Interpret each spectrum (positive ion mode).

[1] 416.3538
Low, 0-5%: 114.0929; 124.1131 [C8H14N+]; 126.1290 [C8H16N+]; 145.1022 [C11H13+]; 147.1181 [C11H15+]; 159.1175 [C12H15+]; 162.1365; 163.1129; 173.1337; 256.2155; 274.2259; 399.3438; 414.3375 | Mid, 5-20%: 161.1341; 255.2120 [C19H27+]; 398.3426 [C27H44NO+] | High, 20-50%: 273.2228 [C19H29O+] | Top, 50-100%: 416.3557 [precursor]
Annotation: C27H45NO2, [M+H]+: Tomatidine or an isomer (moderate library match). CC1CCC2(NC1)OC1CC3C4CCC5CC(O)CCC5(C)C4CCC3(C)C1C2C. Belongs to Lipids and lipid-like molecules / Steroids and steroid derivatives. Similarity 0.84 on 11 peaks. It comes off at 3.5 min.

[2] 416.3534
Low, 0-5%: 114.0931; 124.1128 [C8H14N+]; 126.1295; 145.1017 [C11H13+]; 147.1181 [C11H15+]; 159.1180 [C12H15+]; 162.1367; 173.1331; 256.2156; 274.2255; 399.3436; 400.3452; 414.3363 | Mid, 5-20%: 161.1341; 255.2120 [C19H27+]; 398.3424 [C27H44NO+] | High, 20-50%: 273.2228 [C19H29O+] | Top, 50-100%: 416.3551 [precursor]
Annotation: Level 3: C27H45NO2 | [M+H]+ | Tomatidine or isomer | CC1CCC2(NC1)OC1CC3C4CCC5CC(O)CCC5(C)C4CCC3(C)C1C2C. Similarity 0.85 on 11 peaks. It comes off at 3.5 min.

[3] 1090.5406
Mid, 5-20%: 115.0406; 127.0404; 131.0878; 133.0505 [C5H9O4+]; 157.1008 [C12H13+]; 163.1129 [C11H15O+]; 254.1992; 412.3192 [C27H42NO2+] | High, 20-50%: 149.0975; 163.0615; 271.2068 [C19H27O+]; 394.3114 [C27H40NO+]; 1032.5270; 1090.5402 [precursor] | Top, 50-100%: 145.0511; 253.1950 [C19H25+]; 1030.5192 [C50H80NO21+]; 1031.5220
Annotation: Likely formula C52H83NO23 ([M+H]+, ion C52H84NO23+). It comes off at 3.4 min.
Ranked candidates for C52H83NO23 [M+H]+: CC(=O)OC1CC(C)CNC12OC1CC3C4CC=C5CC(OC6OC(CO)C(OC7OC(CO)C(O)C(OC8OCC(O)C(O)C8O)C7OC7OC(CO)C(O)C(O)C7O)C(O)C6O)CCC5(C)C4CCC3(C)C1C2C (in silico) 0.21; none of these 0.79

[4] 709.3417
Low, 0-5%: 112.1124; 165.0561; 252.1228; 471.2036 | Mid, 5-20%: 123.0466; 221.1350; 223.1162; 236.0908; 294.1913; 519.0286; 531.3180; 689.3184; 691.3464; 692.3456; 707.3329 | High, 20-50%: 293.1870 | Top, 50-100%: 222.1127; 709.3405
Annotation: Unknown. It comes off at 2.8 min.

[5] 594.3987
Low, 0-5%: 112.0763; 147.1184; 149.0959; 159.1194; 287.0544; 547.3621; 592.3832 | Mid, 5-20%: 161.1335 [C12H17+]; 256.2142; 273.2211 [C19H29O+]; 436.2758; 574.3718; 578.3937 | High, 20-50%: 255.2113 [C19H27+]; 435.2732 [C25H39O6+]; 577.3903; 594.3983 [precursor] | Top, 50-100%: 576.3885 [C33H54NO7+]
Annotation: Likely formula C33H55NO8 ([M+H]+, ion C33H56NO8+). It comes off at 3.1 min.
Ranked candidates for C33H55NO8 [M+H]+: CC1CNC2(OC3CC4C5CCC6CC(OC7OC(CO)C(O)C(O)C7O)CCC6(C)C5CCC4(C)C3C2C)C(O)C1 (in silico) 0.18; none of these 0.82

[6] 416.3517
Low, 0-5%: 114.0921 [C6H12NO+]; 124.1128 [C8H14N+]; 131.0511; 147.1178 [C11H15+]; 158.9952; 159.1184; 163.0363; 213.1630 [C16H21+]; 222.1119; 255.2112 [C19H27+]; 256.2123; 274.2251; 399.3437 | Mid, 5-20%: 161.1344; 273.2222 [C19H29O+]; 398.3420 [C27H44NO+]; 414.3362 | Top, 50-100%: 416.3517 [precursor]
Annotation: Ion formula C27H46NO2+; adduct and structure open. Likely class: Steroids and steroid derivatives. May be an in-source fragment. It comes off at 3.2 min.

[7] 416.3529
Low, 0-5%: 114.0925 [C6H12NO+]; 124.1126 [C8H14N+]; 126.1295; 147.1174 [C11H15+]; 159.1176 [C12H15+]; 162.1362; 253.1961; 256.2165; 274.2255; 399.3439; 414.3360 | Mid, 5-20%: 161.1334 [C12H17+]; 255.2115 [C19H27+]; 273.2223 [C19H29O+]; 398.3419 [C27H44NO+] | Top, 50-100%: 416.3538 [precursor]
Annotation: Formula C27H45NO2, ion [M+H]+. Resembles Tomatidine (CC1CCC2(NC1)OC1CC3C4CCC5CC(O)CCC5(C)C4CCC3(C)C1C2C) but not peak for peak; possibly an isomer. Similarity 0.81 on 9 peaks. It comes off at 3.5 min.

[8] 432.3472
Low, 0-5%: 112.0767; 163.1131; 253.1972; 256.2152; 271.2051 [C19H27O+]; 385.3082; 386.3112; 397.3116; 412.3190; 413.3239 | Mid, 5-20%: 161.1344; 255.2111 [C19H27+]; 274.2251; 416.3399; 432.3454 [precursor] | High, 20-50%: 273.2218 [C19H29O+]; 415.3388 | Top, 50-100%: 414.3367 [C27H44NO2+]
Annotation: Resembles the [M+H]+ spectrum of 22,26-Imino-5alpha-cholestan-3beta,16beta-diol (CC1CCC(C(C)C2C(O)CC3C4CCC5CC(O)CCC5(C)C4CCC32C)NC1, m/z 418.3680); the precursor differs by +O -H2. So [M+H]+ of C27H45NO3. Suggests CH2 oxidized to a carbonyl. The link is tentative. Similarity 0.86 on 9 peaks. It comes off at 3.0 min.

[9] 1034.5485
Mid, 5-20%: 115.0400 [C5H7O3+]; 126.1306; 127.0418; 147.1161 [C11H15+]; 161.1348; 163.0614; 256.2135; 273.2225 [C19H29O+]; 274.2240; 398.3413 [C27H44NO+]; 417.3536; 435.2711; 578.4009; 1016.5478 | High, 20-50%: 145.0512; 255.2107 [C19H27+]; 416.3508 [C27H46NO2+] | Top, 50-100%: 1034.5504 [precursor]
Annotation: Level 3: C50H83NO21 | [M+H]+ | Tomatine or isomer | CC1CCC2(NC1)OC1CC3C4CCC5CC(OC6OC(CO)C(OC7OC(CO)C(O)C(OC8OCC(O)C(O)C8O)C7OC7OC(CO)C(O)C(O)C7O)C(O)C6O)CCC5(C)C4CCC3(C)C1C2C. (Lipids and lipid-like molecules / Steroids and steroid derivatives). It comes off at 3.2 min.

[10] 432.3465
Low, 0-5%: 98.1003; 145.1020; 149.0948; 157.0997; 161.1328; 222.1151 | Mid, 5-20%: 112.0768 [C6H10NO+]; 253.1958; 255.2104 [C19H27+]; 271.2061 [C19H27O+]; 416.3406; 430.3335; 432.3504 [precursor] | High, 20-50%: 273.2209 [C19H29O+]; 413.3239; 415.3393 | Top, 50-100%: 412.3202; 414.3358 [C27H44NO2+]
Annotation: Ion formula C27H46NO3+; adduct and structure open. Likely class: Steroids and steroid derivatives. May be an in-source fragment. It comes off at 2.9 min.

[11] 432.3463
Low, 0-5%: 112.0771; 133.1019; 271.2048; 385.3152 | Mid, 5-20%: 161.1313 [C12H17+]; 222.1116 [C12H16NO3+]; 255.2104 [C19H27+]; 274.2253; 412.3181; 413.3170; 416.3495; 430.3294 | High, 20-50%: 415.3393; 432.3467 [precursor] | Top, 50-100%: 273.2222 [C19H29O+]; 414.3351 [C27H44NO2+]
Annotation: Likely formula C27H45NO3 ([M+H]+, ion C27H46NO3+). Likely class: Steroids and steroid derivatives. It comes off at 3.1 min.
Ranked candidates for C27H45NO3 [M+H]+: CC1CNC2(OC3CC4C5CCC6CC(O)CCC6(C)C5CCC4(C)C3C2C)C(O)C1 0.09; CC1CNC2C(C)C3C(CC4C5CCC6CC(O)CCC6(C)C5CCC43C)OC2(O)C1 0.04; CC1CNC2(CC1O)OC1CC3C4CCC5CC(O)CCC5(C)C4CCC3(C)C1C2C 0.04; none of these 0.83

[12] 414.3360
Low, 0-5%: 107.0884; 114.0919 [C6H12NO+]; 123.0448 [C7H7O2+]; 274.2263; 293.1911 | Mid, 5-20%: 137.0636; 161.1327 [C12H17+]; 222.1143; 253.1950 [C19H25+]; 255.2119 [C19H27+]; 271.2077 [C19H27O+]; 272.2103; 396.3271 [C27H42NO+]; 398.3405; 412.3216 | High, 20-50%: 273.2213 [C19H29O+] | Top, 50-100%: 414.3354 [precursor]
Annotation: Ion formula C27H44NO2+; adduct and structure open. Likely class: Steroids and steroid derivatives. It comes off at 3.2 min.

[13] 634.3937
Low, 0-5%: 133.1021; 163.1131; 272.2105 | Mid, 5-20%: 131.0866 [C10H11+]; 149.0968 [C10H13O+]; 157.1030; 254.1993; 271.2059 [C19H27O+]; 433.2574 [C25H37O6+]; 545.3461 [C32H49O7+]; 546.3483; 556.3635 [C33H50NO6+]; 576.3765; 616.3814 [C35H54NO8+] | High, 20-50%: 253.1957 [C19H25+]; 575.3758; 634.3936 [precursor] | Top, 50-100%: 574.3723 [C33H52NO7+]
Annotation: Likely formula C35H55NO9 ([M+H]+, ion C35H56NO9+). Likely class: Steroids and steroid derivatives. It comes off at 3.3 min.
Ranked candidates for C35H55NO9 [M+H]+: CC(=O)OC1CC(C)CNC12OC1CC3C4CC=C5CC(OC6OC(CO)C(O)C(O)C6O)CCC5(C)C4CCC3(C)C1C2C (in silico) 0.19; none of these 0.81

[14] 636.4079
Mid, 5-20%: 131.0871; 149.0976; 161.1342; 163.1109 [C11H15O+]; 222.1112 [C12H16NO3+]; 256.2144; 273.2238; 436.2763; 547.3609 [C32H51O7+]; 558.3770 [C33H52NO6+]; 574.3727 [C33H52NO7+]; 578.3972; 618.3980 [C35H56NO8+] | High, 20-50%: 255.2119 [C19H27+]; 435.2727 [C25H39O6+]; 577.3910; 636.4050 [precursor] | Top, 50-100%: 576.3866 [C33H54NO7+]
Annotation: Likely formula C35H57NO9 ([M+H]+, ion C35H58NO9+). Likely class: Steroids and steroid derivatives. It comes off at 3.2 min.
Ranked candidates for C35H57NO9 [M+H]+: CC(=O)OC1CC(C)CNC12OC1CC3C4CCC5CC(OC6OC(CO)C(O)C(O)C6O)CCC5(C)C4CCC3(C)C1C2C (in silico) 0.19; none of these 0.81

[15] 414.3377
Low, 0-5%: 114.0924; 121.1026; 126.1291; 133.1036; 145.1024; 147.1180 [C11H15+]; 157.1023 [C12H13+]; 159.1183; 171.1172 [C13H15+]; 175.1134; 211.1492 [C16H19+]; 254.1992; 272.2103; 397.3289 | Mid, 5-20%: 253.1967 [C19H25+]; 271.2068 [C19H27O+]; 396.3272 [C27H42NO+] | Top, 50-100%: 414.3395 [precursor]
Annotation: Solasodine, C27H43NO2, [M+H]+, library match (level 2). SMILES CC1CCC2(NC1)OC1CC3C4CC=C5CC(O)CCC5(C)C4CCC3(C)C1C2C. (Steroids and steroid derivatives). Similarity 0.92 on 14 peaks. It comes off at 3.4 min.

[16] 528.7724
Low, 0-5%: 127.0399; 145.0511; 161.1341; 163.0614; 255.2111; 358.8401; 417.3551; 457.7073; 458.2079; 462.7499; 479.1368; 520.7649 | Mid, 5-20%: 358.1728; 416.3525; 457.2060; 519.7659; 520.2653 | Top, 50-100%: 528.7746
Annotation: Unknown. It comes off at 3.5 min.

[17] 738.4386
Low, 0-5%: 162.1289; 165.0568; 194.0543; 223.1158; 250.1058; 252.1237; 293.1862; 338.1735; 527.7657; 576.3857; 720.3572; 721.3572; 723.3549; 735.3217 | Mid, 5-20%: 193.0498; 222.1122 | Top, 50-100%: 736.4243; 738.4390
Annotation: Not annotated. It comes off at 3.0 min.

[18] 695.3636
Low, 0-5%: 112.1136; 123.0447 [C7H7O2+]; 165.0554 [C9H9O3+]; 236.1283; 457.2326; 474.2575; 513.3056; 514.3037; 532.3190; 692.3318 | Mid, 5-20%: 221.1295 [C12H17N2O2+]; 223.1165; 294.1888; 531.3152 | High, 20-50%: 293.1865 [C16H25N2O3+]; 693.3468 | Top, 50-100%: 222.1136 [C12H16NO3+]; 695.3630 [precursor]
Annotation: Likely formula C37H50N4O9 ([M+H]+, ion C37H51N4O9+). Likely class: Phenols. It comes off at 2.7 min.
Ranked candidates for C37H50N4O9 [M+H]+: NCCCN(CCCCN(CCCNC(=O)CCc1ccc(O)c(O)c1)C(=O)CCc1ccc(O)c(O)c1)C(=O)CCc1ccc(O)c(O)c1 0.19; O=C(CCc1ccc(O)c(O)c1)NCCCNCCCCN(CCCNC(=O)CCc1ccc(O)c(O)c1)C(=O)CCc1ccc(O)c(O)c1 (in silico) 0.19; none of these 0.62

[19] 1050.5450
Mid, 5-20%: 115.0408; 127.0395 [C6H7O3+]; 133.0511; 149.0982; 256.2152; 295.1021 [C11H19O9+]; 414.3344 [C27H44NO2+]; 432.3453 [C27H46NO3+]; 576.3871; 1030.5181; 1050.5430 [precursor] | High, 20-50%: 145.0504 [C6H9O4+]; 163.0617; 273.2209 [C19H29O+]; 1034.5403 | Top, 50-100%: 255.2109 [C19H27+]; 1032.5349 [C50H82NO21+]; 1033.5360
Annotation: Likely formula C50H83NO22 ([M+H]+, ion C50H84NO22+). Likely class: Steroids and steroid derivatives. It comes off at 3.0 min.
Ranked candidates for C50H83NO22 [M+H]+: Lycoperoside H, CC1CNC2C(C)C3C(CC4C5CCC6CC(OC7OC(CO)C(OC8OC(CO)C(O)C(OC9OCC(O)C(O)C9O)C8OC8OC(CO)C(O)C(O)C8O)C(O)C7O)CCC6(C)C5CCC43C)OC2(O)C1 0.18; CC1CNC2(OC3CC4C5CCC6CC(OC7OC(CO)C(OC8OC(CO)C(O)C(OC9OCC(O)C(O)C9O)C8OC8OC(CO)C(O)C(O)C8O)C(O)C7O)CCC6(C)C5CCC4(C)C3C2C)C(O)C1 (in silico) 0.15; none of these 0.67

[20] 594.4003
Low, 0-5%: 112.0772; 147.1179; 149.0964; 253.1952; 256.2144; 273.2213; 287.0560; 436.2762; 547.3611; 574.3709; 575.3740 | Mid, 5-20%: 161.1340; 435.2737 [C25H39O6+]; 578.3928; 594.3986 [precursor] | High, 20-50%: 255.2121 [C19H27+]; 577.3914 | Top, 50-100%: 576.3895 [C33H54NO7+]
Annotation: Likely formula C33H55NO8 ([M+H]+, ion C33H56NO8+). Likely class: Steroids and steroid derivatives. It comes off at 3.0 min.
Ranked candidates for C33H55NO8 [M+H]+: CC1CNC2(OC3CC4C5CCC6CC(OC7OC(CO)C(O)C(O)C7O)CCC6(C)C5CCC4(C)C3C2C)C(O)C1 (in silico) 0.18; none of these 0.82

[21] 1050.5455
Low, 0-5%: 115.0407; 127.0400; 161.1338; 432.3455; 577.3898; 1030.5201; 1050.5433 [precursor] | Mid, 5-20%: 112.0773; 145.0502 [C6H9O4+]; 163.0613 [C6H11O5+]; 255.2109 [C19H27+]; 273.2228 [C19H29O+]; 414.3349 [C27H44NO2+]; 576.3858; 1034.5369; 1035.5416 | Top, 50-100%: 1032.5332 [C50H82NO21+]; 1033.5367
Annotation: Likely formula C50H83NO22 ([M+H]+, ion C50H84NO22+). Likely class: Steroids and steroid derivatives. It comes off at 3.0 min.
Ranked candidates for C50H83NO22 [M+H]+: Lycoperoside H, CC1CNC2C(C)C3C(CC4C5CCC6CC(OC7OC(CO)C(OC8OC(CO)C(O)C(OC9OCC(O)C(O)C9O)C8OC8OC(CO)C(O)C(O)C8O)C(O)C7O)CCC6(C)C5CCC43C)OC2(O)C1 0.18; CC1CNC2(OC3CC4C5CCC6CC(OC7OC(CO)C(OC8OC(CO)C(O)C(OC9OCC(O)C(O)C9O)C8OC8OC(CO)C(O)C(O)C8O)C(O)C7O)CCC6(C)C5CCC4(C)C3C2C)C(O)C1 (in silico) 0.15; none of these 0.67

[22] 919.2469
Low, 0-5%: 189.0917; 199.0728; 217.0867 [C13H13O3+]; 900.4902; 901.4885 | Mid, 5-20%: 97.0293 [C5H5O2+]; 145.0294 [C9H5O2+]; 149.0266; 167.0348 [C8H7O4+]; 178.0594; 245.0811 [C14H13O4+]; 273.0756 [C15H13O5+]; 291.0866 [C15H15O6+]; 304.0535; 677.9757; 789.9888 | Top, 50-100%: 177.0553 [C10H9O3+]; 303.0506 [C15H11O7+]
Annotation: Ion formula C42H47O23+; adduct and structure open. Likely class: Flavonoids. It comes off at 3.1 min.

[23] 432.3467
Low, 0-5%: 140.1063; 161.1326; 253.1946; 254.1998; 255.2114; 272.2096; 274.2250; 385.3078; 416.3425; 430.3282; 432.3453 [precursor] | Mid, 5-20%: 112.0772; 271.2056 [C19H27O+]; 273.2219 [C19H29O+]; 412.3199; 413.3228 | High, 20-50%: 415.3394 | Top, 50-100%: 414.3370 [C27H44NO2+]
Annotation: Ion formula C27H46NO3+; adduct and structure open. Likely class: Steroids and steroid derivatives. May be an in-source fragment. It comes off at 3.0 min.

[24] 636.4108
Mid, 5-20%: 145.0505 [C6H9O4+]; 149.0975; 161.1335 [C12H17+]; 163.1129 [C11H15O+]; 256.2146; 273.2214 [C19H29O+]; 416.3504 [C27H46NO2+]; 436.2775; 547.3618 [C32H51O7+]; 558.3776 [C33H52NO6+]; 578.4012 [C33H56NO7+]; 579.4046; 618.3981 [C35H56NO8+] | High, 20-50%: 435.2739 [C25H39O6+]; 577.3914; 636.4090 [precursor] | Top, 50-100%: 255.2117 [C19H27+]; 576.3891 [C33H54NO7+]
Annotation: Likely formula C35H57NO9 ([M+H]+, ion C35H58NO9+). Likely class: Steroids and steroid derivatives. It comes off at 3.5 min.
Ranked candidates for C35H57NO9 [M+H]+: CC(=O)OC1CC(C)CNC12OC1CC3C4CCC5CC(OC6OC(CO)C(O)C(O)C6O)CCC5(C)C4CCC3(C)C1C2C (in silico) 0.19; none of these 0.81

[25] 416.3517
Low, 0-5%: 114.0912 [C6H12NO+]; 147.1196; 162.1368; 173.1292; 246.0836; 274.2253; 293.1889; 399.3415 | Mid, 5-20%: 161.1325 [C12H17+]; 222.1142; 255.2117 [C19H27+]; 273.2220 [C19H29O+]; 398.3408 [C27H44NO+]; 414.3354 | Top, 50-100%: 416.3520 [precursor]
Annotation: Ion formula C27H46NO2+; adduct and structure open. Likely class: Steroids and steroid derivatives. May be an in-source fragment. It comes off at 3.2 min.

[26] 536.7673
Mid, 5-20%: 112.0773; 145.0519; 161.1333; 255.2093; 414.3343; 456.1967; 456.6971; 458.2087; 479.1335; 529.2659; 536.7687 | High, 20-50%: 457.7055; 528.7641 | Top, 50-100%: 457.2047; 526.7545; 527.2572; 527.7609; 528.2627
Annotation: No confident match or formula. It comes off at 2.9 min.

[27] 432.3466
Low, 0-5%: 124.1134; 159.1179; 161.1334; 253.1948; 255.2089; 272.2058; 274.2254; 385.3080; 430.3333 | Mid, 5-20%: 112.0772; 271.2057 [C19H27O+]; 273.2220 [C19H29O+]; 413.3223; 416.3425; 432.3439 [precursor] | High, 20-50%: 412.3203; 415.3391 | Top, 50-100%: 414.3360 [C27H44NO2+]
Annotation: Ion formula C27H46NO3+; adduct and structure open. Likely class: Steroids and steroid derivatives. May be an in-source fragment. It comes off at 3.0 min.

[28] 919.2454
Low, 0-5%: 149.0264; 255.2126 [C19H27+]; 273.0793 [C8H17O10+]; 305.0564; 900.4758 | Mid, 5-20%: 97.0284 [C5H5O2+]; 145.0307; 167.0346 [C8H7O4+]; 178.0598; 217.0875 [C13H13O3+]; 222.1109; 245.0803 [C14H13O4+]; 291.0845 [C15H15O6+]; 304.0522; 677.9691; 789.9897 | Top, 50-100%: 177.0553 [C10H9O3+]; 303.0501 [C15H11O7+]
Annotation: Ion formula C42H47O23+; adduct and structure open. It comes off at 3.1 min.

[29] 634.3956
Low, 0-5%: 131.0871; 147.1171; 163.1131; 272.2094; 546.3501 | Mid, 5-20%: 149.0976; 157.1026; 254.1994; 271.2067 [C19H27O+]; 433.2590 [C25H37O6+]; 545.3462 [C32H49O7+]; 556.3622 [C33H50NO6+]; 576.3812; 616.3822 [C35H54NO8+] | High, 20-50%: 253.1965 [C19H25+]; 575.3767; 634.3947 [precursor] | Top, 50-100%: 574.3737 [C33H52NO7+]
Annotation: Likely formula C35H55NO9 ([M+H]+, ion C35H56NO9+). Likely class: Steroids and steroid derivatives. It comes off at 3.4 min.
Ranked candidates for C35H55NO9 [M+H]+: CC(=O)OC1CC(C)CNC12OC1CC3C4CC=C5CC(OC6OC(CO)C(O)C(O)C6O)CCC5(C)C4CCC3(C)C1C2C (in silico) 0.19; none of these 0.81

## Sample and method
Source: Solanum lycopersicum
Mass spectrometer: maXis
Material: petiole
Method: maXis QTOF, C18, positive mode
Title: 3D Nightshade MaXis
Keywords: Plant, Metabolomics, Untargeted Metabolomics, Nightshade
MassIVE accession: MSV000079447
